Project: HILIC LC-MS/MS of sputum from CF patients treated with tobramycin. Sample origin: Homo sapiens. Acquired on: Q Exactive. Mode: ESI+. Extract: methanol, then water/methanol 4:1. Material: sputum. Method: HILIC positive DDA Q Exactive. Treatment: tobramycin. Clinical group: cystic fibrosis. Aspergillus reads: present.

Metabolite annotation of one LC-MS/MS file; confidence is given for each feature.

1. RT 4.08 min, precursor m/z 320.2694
75.9555[4]
95.0274[5]
108.0807[10] "C7H10N+"
110.9155[5]
112.0757[85] "C6H10NO+"
120.0805[5] "C8H10N+"
164.1438[16] "C11H18N+"
169.1335[10] "C9H17N2O+"
190.1588[100] "C13H20N+"
191.1628[18]
192.9300[4]
249.1592[5]
249.1841[5]
276.2755[5]
320.2694[22] "C19H34N3O+ (precursor)"
Annotation: Best formula C19H33N3O as [M+H]+; not identified further.

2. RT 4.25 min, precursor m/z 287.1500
183.0918[17] "C12H11N2+"
229.0978[100] "C13H13N2O2+ loss of C2H6N2"
230.0995[7]
270.1239[16] "C15H16N3O2+ loss of NH3"
Annotation: Ion C15H19N4O2+; neutral C15H18N4O2, RDBE 9; structure open.

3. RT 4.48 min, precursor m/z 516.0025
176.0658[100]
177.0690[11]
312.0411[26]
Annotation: Unassigned.

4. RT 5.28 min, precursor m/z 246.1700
85.0285[100] "C4H5O2+"
86.0317[5]
86.0965[7] "C5H12N+"
148.0601[17] "C5H10NO4+ loss of C7H14"
187.0966[26] "C9H15O4+ loss of C3H9N"
246.1695[41] "C12H24NO4+ (precursor)"
Annotation: The ion is C12H24NO4+. Estimated probability 1.00.

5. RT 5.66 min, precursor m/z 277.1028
79.8766[5]
84.0445[100] "C4H6NO+"
85.0476[8]
102.0550[10] "C4H8NO2+"
130.0497[44] "C5H8NO3+"
148.0606[29] "C5H10NO4+"
213.9410[25]
236.9405[7]
241.0824[53] "C10H13N2O5+ loss of 2 H2O"
241.1031[6]
242.0862[6]
259.0927[26] "C10H15N2O6+ loss of H2O"
Annotation: Ion C10H17N2O7+, likely [M+H]+ of C10H16N2O7; structure open. Estimated probability 0.91.
Chance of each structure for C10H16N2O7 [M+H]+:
0.19 Glu-glu, NC(CCC(=O)O)C(=O)NC(CCC(=O)O)C(=O)O
0.04 .gamma.-Glutamyl-L-glutamic Acid, NC(CCC(=O)NC(CCC(=O)O)C(=O)O)C(=O)O
0.77 none of these

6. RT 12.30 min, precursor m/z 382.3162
76.0234[7]
85.1011[11] "C6H13+"
89.0598[100] "C4H9O2+"
90.9764[8]
95.0463[6]
115.0754[7] "C6H11O2+"
115.1115[31] "C7H15O+"
117.0916[11] "C6H13O2+"
133.0859[41] "C6H13O3+"
152.1158[6]
165.9886[6]
173.1538[50] "C10H21O2+"
182.9040[7]
200.0173[6]
239.1498[13] "C10H23O6+"
365.2891[35] "C19H41O6+ loss of NH3"
366.2953[9]
367.6573[7]
Annotation: Ion C19H44NO6+, likely [M+NH4]+ of C19H40O6; structure open. Class: Organooxygen compounds. Estimated probability 0.92.

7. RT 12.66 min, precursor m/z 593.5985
252.2681[12] "C17H34N+"
264.2681[100] "C18H34N+"
282.2790[14] "C18H36NO+"
309.3253[25] "C20H41N2+"
310.3087[79]
311.3139[29]
327.3366[16] "C20H43N2O+"
328.3412[5]
576.5688[5] "C38H74NO2+ loss of NH3"
593.6002[5] "C38H77N2O2+ (precursor)"
Annotation: Ion C38H77N2O2+, likely [M+H]+ of C38H76N2O2; structure open. Estimated probability 0.96.
Chance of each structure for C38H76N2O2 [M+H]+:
0.43 CCCCCCCCCCCCCCCCCC(=O)NCCNC(=O)CCCCCCCCCCCCCCCCC
0.12 N-(2-aminoethyl)-N-octadecanoyloctadecanamide, CCCCCCCCCCCCCCCCCC(=O)N(CCN)C(=O)CCCCCCCCCCCCCCCCC
0.45 none of these

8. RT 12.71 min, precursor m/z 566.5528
252.2692[7] "C17H34N+"
264.2683[100] "C18H34N+"
265.2701[24]
282.2784[16] "C18H36NO+"
283.2814[15]
310.3078[6]
311.3132[4]
Annotation: Lipid: Cer 18:1;O2/18:0 (C36H71NO3, [M+H]+).

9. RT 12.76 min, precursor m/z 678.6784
264.2691[25] "C18H34N+"
280.2985[5]
292.2990[100] "C20H38N+"
293.3034[17]
310.3092[11] "C20H40NO+"
Annotation: Ion C44H88NO3+, likely [M+H]+ of C44H87NO3; structure open. Estimated probability 0.94.

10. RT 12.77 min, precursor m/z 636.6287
264.2682[100] "C18H34N+"
265.2715[24]
282.2787[12] "C18H36NO+"
Annotation: Head-group and chain ions give ceramide: Cer 18:1;O2/23:0, C41H81NO3, [M+H]+.

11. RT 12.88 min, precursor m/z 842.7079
184.0735[24] "C9H12O4+•"
252.2683[12] "C17H34N+"
264.2682[100] "C18H34N+"
265.2715[22]
278.2846[13] "C19H36N+"
282.2776[6]
292.2994[23] "C20H38N+"
293.3029[6]
644.6331[19] "C43H82NO2+"
645.6348[9]
662.6502[7]
Annotation: Lipid HexCer 43:1;O3 (C49H95NO9, [M+H]+); chains and positions are not fixed. Estimated probability 0.95.
